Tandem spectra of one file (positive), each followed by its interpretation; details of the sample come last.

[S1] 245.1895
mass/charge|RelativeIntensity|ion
81.070|5.9|C6H9+
93.070|4.1|C7H9+
95.085|10.2|C7H11+
105.070|10.8|C8H9+
119.086|9.6|C9H11+
121.101|10.3|C9H13+
123.116|3.9|C9H15+
133.101|13.8|C10H13+
145.101|5.9|C11H13+
147.117|11.9|C11H15+
159.117|11.2|C12H15+
161.132|20.6|C12H17+
171.117|9.7|C13H15+
173.132|53.9|C13H17+
175.148|22.3|C13H19+
185.132|3.7|C14H17+
187.148|4.7|C14H19+
199.148|6.1|C15H19+
201.163|4.6|
217.196|4.3|C16H25+
227.179|34.8|C17H23+
245.190|100.0|C17H25O+ precursor
-> Composition C17H25O+; not identified further. Retention time: 369 s.
Ranked candidates for C17H26O2 [M+H-H2O]+: 13% CC1C(=O)CCC2(C)C3=CCCC(O)C3(C)CCC12; 87% none of these

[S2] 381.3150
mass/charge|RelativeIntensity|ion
81.070|18.2|C6H9+
93.070|15.2|C7H9+
95.086|31.2|C7H11+
107.085|27.9|C8H11+
109.101|18.7|C8H13+
119.086|13.8|C9H11+
121.101|20.4|C9H13+
133.101|16.4|C10H13+
135.117|16.2|C10H15+
147.117|20.9|C11H15+
149.132|63.1|C11H17+
159.117|17.9|C12H15+
161.133|27.9|C12H17+
163.148|15.5|C12H19+
173.132|14.3|C13H17+
175.149|20.0|C13H19+
189.163|14.2|C14H21+
201.164|10.7|C15H21+
219.174|13.8|C15H23O+
233.190|15.3|C16H25O+
363.305|14.1|C27H39+
381.315|100.0|C27H41O+ precursor
-> Composition C27H41O+; not identified further. Retention time: 368 s.

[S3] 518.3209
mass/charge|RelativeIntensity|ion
86.096|16.6|C5H12N+
104.107|100.0|C5H14NO+
146.982|18.4|C2H5NaO4P+
313.271|4.9|
459.248|37.2|C21H41NaO7P+
-> LPC 16:0, C24H50NO7P, [M+Na]+ (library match). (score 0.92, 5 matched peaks). Retention time: 373 s.

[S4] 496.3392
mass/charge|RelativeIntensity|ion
60.081|5.4|C3H10N+
86.097|21.0|C5H12N+
104.107|97.9|C5H14NO+
125.000|7.8|C2H6O4P+
184.073|100.0|C5H15NO4P+
478.328|5.1|C24H49NO6P+
496.340|10.2|C24H51NO7P+ precursor
-> Lipid: LPC 16:0 (C24H50NO7P, [M+H]+). The spectrum gives chain length, not branching or attachment site. Retention time: 372 s.

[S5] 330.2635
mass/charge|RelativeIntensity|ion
69.070|9.4|C5H9+
76.040|100.0|C2H6NO2+
81.070|8.1|C6H9+
83.086|14.4|C6H11+
93.070|6.6|C7H9+
95.086|7.6|C7H11+
97.101|11.0|C7H13+
121.101|14.5|C9H13+
135.117|10.9|C10H15+
149.133|5.7|C11H17+
219.211|9.5|C16H27+
237.221|6.6|C16H29O+
312.253|14.5|C18H34NO3+
-> [M+H]+, C18H35NO4, CCCCCCCCCCCCCC(O)CC(=O)NCC(=O)O, 3-hydroxyhexadecanoyl glycine [level 2] Chain isomers are possible. (Organic acids and derivatives > Carboxylic acids and derivatives). Retention time: 389 s.

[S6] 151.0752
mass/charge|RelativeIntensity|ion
55.055|1.9|C4H7+
67.055|11.6|C5H7+
69.034|2.3|C4H5O+
79.054|1.7|C6H7+
81.070|3.3|C6H9+
93.070|3.3|C7H9+
95.049|1.7|C6H7O+
95.086|25.7|C7H11+
105.070|5.3|C8H9+
108.057|2.4|
123.080|36.4|C8H11O+
151.075|100.0|C9H11O2+ precursor
-> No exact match. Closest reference: 4-Methylcatechol, Cc1ccc(O)c(O)c1 ([M+H]+ 125.0597), shifted by +26.0157 (+C2H2). (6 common, 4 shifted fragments) Ion C9H11O2+, neutral C9H10O2. Reads as C2H2 more (two carbons and a double bond). The formula is firmer than the structure. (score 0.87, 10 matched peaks). Retention time: 390 s.

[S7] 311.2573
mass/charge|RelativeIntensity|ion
55.055|16.5|C4H7+
67.055|53.6|C5H7+
69.070|29.6|C5H9+
71.049|23.5|C4H7O+
81.070|100.0|C6H9+
83.086|18.1|C6H11+
85.065|17.8|C5H9O+
93.070|28.6|C7H9+
95.086|98.7|C7H11+
97.065|15.8|C6H9O+
97.101|21.3|C7H13+
107.086|24.8|C8H11+
109.101|53.3|C8H13+
121.101|41.2|C9H13+
123.117|30.9|C9H15+
125.096|15.9|C8H13O+
135.117|21.6|C10H15+
139.111|16.4|C9H15O+
261.221|24.6|C18H29O+
279.232|55.3|C18H31O2+
293.178|30.1|
311.258|38.6|C19H35O3+ precursor
-> Composition C19H35O3+; not identified further. Retention time: 373 s.

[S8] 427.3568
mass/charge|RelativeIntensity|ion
81.070|26.8|C6H9+
95.085|37.4|C7H11+
107.086|25.7|C8H11+
109.101|13.3|C8H13+
111.080|12.4|C7H11O+
119.085|13.1|C9H11+
121.101|24.3|C9H13+
123.117|12.2|C9H15+
133.101|26.7|C10H13+
135.117|26.0|C10H15+
147.117|26.7|C11H15+
149.096|100.0|C10H13O+
149.133|11.2|C11H17+
161.132|22.5|C12H17+
163.149|10.7|C12H19+
175.148|13.4|C13H19+
189.127|21.7|C13H17O+
189.164|24.5|C14H21+
201.164|34.3|C15H21+
215.180|11.3|C16H23+
219.175|10.5|C15H23O+
427.358|54.8|C29H47O2+ precursor
-> Composition C29H47O2+; not identified further. Retention time: 387 s.
Ranked candidates for C29H46O2 [M+H]+: 26% Cholesta-3,5-dien-3-ol acetate, CC(=O)OC1=CC2=CCC3C(CCC4(C)C(C(C)CCCC(C)C)CCC34)C2(C)CC1; 74% none of these

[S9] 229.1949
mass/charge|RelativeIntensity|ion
53.000|4.3|
79.016|4.3|
81.070|6.0|C6H9+
119.086|9.0|C9H11+
121.101|5.5|C9H13+
133.101|6.9|C10H13+
135.117|6.6|C10H15+
145.101|6.4|C11H13+
147.117|9.3|C11H15+
155.010|6.5|
159.117|24.4|C12H15+
173.132|9.4|C13H17+
185.131|7.8|
229.195|100.0|C17H25+ precursor
-> Composition C17H25+; not identified further. Retention time: 383 s.

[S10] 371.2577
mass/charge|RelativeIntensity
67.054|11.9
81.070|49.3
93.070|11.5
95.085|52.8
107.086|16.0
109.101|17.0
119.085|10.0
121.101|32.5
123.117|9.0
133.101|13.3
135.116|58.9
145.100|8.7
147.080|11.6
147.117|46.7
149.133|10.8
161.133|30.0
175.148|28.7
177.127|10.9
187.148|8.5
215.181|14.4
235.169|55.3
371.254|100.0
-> No confident match or formula. Retention time: 374 s.

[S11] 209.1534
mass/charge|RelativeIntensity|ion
67.055|2.7|C5H7+
68.948|2.5|
81.070|6.6|C6H9+
95.085|12.7|C7H11+
107.085|6.3|C8H11+
117.959|3.3|
121.102|3.4|C9H13+
126.157|3.0|
163.148|3.0|C12H19+
166.184|2.7|
209.153|100.0|C13H21O2+ precursor
-> Composition C13H21O2+; not identified further. Retention time: 375 s.
Ranked candidates for C13H20O2 [M+H]+: 11% Isobornyl acrylate, C=CC(=O)OC1CC2CCC1(C)C2(C)C; 5% 2,10,10-trimethyl-6-oxatricyclo[6.3.0.02,5]undecan-7-one, CC1(C)CC2C(=O)OC3CCC3(C)C2C1; 3% 2,10,10-trimethyl-7-oxatricyclo[6.3.0.02,5]undecan-6-one, CC1(C)CC2OC(=O)C3CCC3(C)C2C1; 81% none of these

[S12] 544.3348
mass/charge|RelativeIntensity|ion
70.012|5.7|
78.014|6.1|
86.097|13.1|C5H12N+
99.050|6.0|
104.107|100.0|C5H14NO+
146.981|7.6|C2H5NaO4P+
272.894|7.4|
374.423|6.9|
485.264|32.0|C23H43NaO7P+
500.738|6.6|
530.304|6.6|
-> Ion C26H52NNaO7P+, likely [M+Na]+ of C26H52NO7P; structure open. Likely class: Glycerophospholipids. Retention time: 383 s.

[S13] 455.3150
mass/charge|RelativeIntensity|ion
55.055|25.3|C4H7+
83.049|27.3|C5H7O+
95.086|11.8|C7H11+
107.085|7.7|C8H11+
109.101|9.2|C8H13+
119.086|9.9|C9H11+
121.101|10.3|C9H13+
133.101|8.4|C10H13+
145.101|10.8|C11H13+
149.096|100.0|C10H13O+
149.133|6.6|C11H17+
159.117|10.3|C12H15+
161.133|23.1|C12H17+
185.132|29.5|C14H17+
187.148|23.9|C14H19+
199.148|20.2|C15H19+
205.159|8.2|C14H21O+
217.158|6.6|C15H21O+
231.138|7.0|C15H19O2+
391.299|7.5|C28H39O+
409.310|27.9|C28H41O2+
437.306|24.0|C29H41O3+
-> Composition C29H43O4+; not identified further. Retention time: 388 s.

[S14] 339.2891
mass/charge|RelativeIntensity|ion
55.055|26.7|C4H7+
57.034|27.2|C3H5O+
57.070|22.4|C4H9+
67.055|25.4|C5H7+
69.070|56.5|C5H9+
71.086|11.6|C5H11+
79.054|10.9|C6H7+
81.070|53.4|C6H9+
83.086|54.7|C6H11+
93.070|16.0|C7H9+
95.085|61.2|C7H11+
97.101|45.4|C7H13+
107.085|18.8|C8H11+
109.101|31.0|C8H13+
121.101|30.8|C9H13+
123.117|6.5|C9H15+
135.117|26.6|C10H15+
137.132|5.2|C10H17+
149.133|12.5|C11H17+
151.075|12.0|C9H11O2+
265.254|5.4|C18H33O+
339.290|100.0|C21H39O3+ precursor
-> Ion C21H39O3+, likely [M+H-H2O]+ of C21H40O4; structure open. Likely class: Glycerolipids. Retention time: 392 s.

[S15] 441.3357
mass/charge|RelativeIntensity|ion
81.070|40.7|C6H9+
95.086|62.2|C7H11+
107.086|30.0|C8H11+
109.101|35.6|C8H13+
119.086|40.1|C9H11+
121.101|47.2|C9H13+
133.101|34.6|C10H13+
135.117|28.2|C10H15+
147.117|26.6|C11H15+
149.132|29.1|C11H17+
159.117|24.1|C12H15+
161.133|25.5|C12H17+
173.132|28.0|C13H17+
175.148|44.3|C13H19+
177.164|100.0|C13H21+
187.148|54.4|C14H19+
189.164|24.1|C14H21+
201.164|64.0|C15H21+
203.179|43.2|C15H23+
233.154|55.3|C15H21O2+
423.326|25.4|
441.338|31.8|C29H45O3+ precursor
-> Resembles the [M+H-2H2O]+ spectrum of Obeticholic acid (CCC1C(O)C2C3CCC(C(C)CCC(=O)O)C3(C)CCC2C2(C)CCC(O)CC12, m/z 385.3101); the precursor differs by +C3H4O. (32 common, 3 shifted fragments) That gives C29H45O3+. The scaffold is a hypothesis. Retention time: 386 s.

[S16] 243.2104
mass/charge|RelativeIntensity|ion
67.055|6.0|C5H7+
81.070|8.1|C6H9+
93.070|5.2|C7H9+
95.085|9.5|C7H11+
105.070|5.5|C8H9+
107.085|6.6|C8H11+
109.101|8.5|C8H13+
119.085|7.7|C9H11+
121.101|14.4|C9H13+
131.085|11.7|C10H11+
133.101|13.3|C10H13+
135.117|10.8|C10H15+
145.101|11.7|C11H13+
147.117|21.8|C11H15+
149.132|4.7|C11H17+
159.117|9.3|C12H15+
161.132|24.4|C12H17+
173.132|12.5|C13H17+
175.148|5.4|C13H19+
187.148|9.2|C14H19+
201.163|5.3|C15H21+
243.211|100.0|C18H27+ precursor
-> Composition C18H27+; not identified further. Retention time: 373 s.

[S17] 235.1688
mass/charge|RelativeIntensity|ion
55.962|1.6|
57.070|15.5|C4H9+
93.070|2.0|C7H9+
95.085|3.4|C7H11+
107.085|3.8|C8H11+
119.085|3.9|C9H11+
121.101|2.3|C9H13+
135.117|2.3|C10H15+
147.117|2.8|C11H15+
171.117|4.7|C13H15+
175.149|2.6|C13H19+
179.106|27.4|C11H15O2+
189.127|2.8|C13H17O+
213.960|2.2|
235.169|100.0|C15H23O2+ precursor
-> Composition C15H23O2+; not identified further. Retention time: 379 s.

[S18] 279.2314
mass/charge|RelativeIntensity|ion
55.055|8.2|C4H7+
67.055|65.8|C5H7+
69.070|14.3|C5H9+
79.054|8.5|C6H7+
81.070|100.0|C6H9+
83.086|10.9|C6H11+
93.070|15.4|C7H9+
95.086|94.8|C7H11+
107.086|15.4|C8H11+
109.101|50.4|C8H13+
121.101|15.5|C9H13+
123.117|28.6|C9H15+
131.086|8.2|C10H11+
135.117|13.8|C10H15+
137.133|16.7|C10H17+
149.132|7.4|C11H17+
159.117|6.7|
161.132|8.7|C12H17+
173.132|11.6|
257.148|7.2|
261.221|14.8|C18H29O+
279.232|67.6|C18H31O2+ precursor
-> Composition C18H31O2+; not identified further. Likely class: Fatty Acyls. Retention time: 378 s.

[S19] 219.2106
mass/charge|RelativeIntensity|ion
55.055|5.9|C4H7+
57.070|5.9|C4H9+
67.055|16.0|C5H7+
69.070|14.9|C5H9+
79.054|16.2|C6H7+
81.070|33.0|C6H9+
83.086|8.4|C6H11+
93.070|40.5|C7H9+
95.086|32.8|C7H11+
97.101|5.0|C7H13+
107.086|42.9|C8H11+
109.101|20.9|C8H13+
121.101|55.5|C9H13+
123.117|14.8|C9H15+
135.117|58.4|C10H15+
137.133|10.2|C10H17+
149.133|46.9|C11H17+
150.136|2.9|
151.148|3.1|C11H19+
163.148|29.4|C12H19+
177.164|11.2|C13H21+
219.211|100.0|C16H27+ precursor
-> Composition C16H27+; not identified further. Retention time: 373 s.

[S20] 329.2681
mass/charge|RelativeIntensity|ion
67.055|36.5|C5H7+
69.070|19.2|C5H9+
81.070|73.5|C6H9+
83.086|10.1|C6H11+
93.070|21.4|C7H9+
95.086|87.0|C7H11+
107.085|10.1|C8H11+
109.101|49.5|C8H13+
119.085|10.2|C9H11+
121.101|32.3|C9H13+
123.117|35.3|C9H15+
133.101|9.7|C10H13+
135.117|22.8|C10H15+
137.133|17.5|C10H17+
147.117|8.9|C11H15+
149.132|18.3|C11H17+
161.133|18.7|C12H17+
173.133|9.6|C13H17+
243.211|10.6|C18H27+
261.221|45.8|C18H29O+
279.232|100.0|C18H31O2+
311.190|23.3|
-> Ion C19H37O4+, likely [M+H]+ of C19H36O4; structure open. Retention time: 374 s.

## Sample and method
Organism: Mus musculus
Mass spectrometer: Q Exactive
Material: feces
Latitude and longitude as deposited: 40.10 N, 107.25 W
Social defeat: SHC
Time: day -1
Method: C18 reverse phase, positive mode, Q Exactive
Strain: C57BL/6N
Treatment: vehicle (borate-buffered saline)
Setting: normal light:dark cycle
Dataset: ONR Primary - Stool
Accession: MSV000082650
